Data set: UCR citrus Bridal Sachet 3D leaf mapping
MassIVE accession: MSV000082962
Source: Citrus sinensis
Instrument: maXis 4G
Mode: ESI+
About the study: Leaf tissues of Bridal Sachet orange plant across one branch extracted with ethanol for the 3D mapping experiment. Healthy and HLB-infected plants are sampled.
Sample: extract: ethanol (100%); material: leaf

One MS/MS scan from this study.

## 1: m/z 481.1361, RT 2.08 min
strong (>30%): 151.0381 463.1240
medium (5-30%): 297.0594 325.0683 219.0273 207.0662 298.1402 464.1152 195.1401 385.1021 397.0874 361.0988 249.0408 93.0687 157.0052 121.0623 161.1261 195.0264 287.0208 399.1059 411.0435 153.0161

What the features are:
1 (481.1361): C18H19F2N8O6+ fits the precursor and fragments; [M+H]+ of C18H18F2N8O6. Structure not assigned.
Fragment ions: 93.0687 = C7H9+; 463.1240 = C18H17F2N8O5+ (H2O lost); 464.1152 = C18H16F2N7O6+ (NH3 lost)
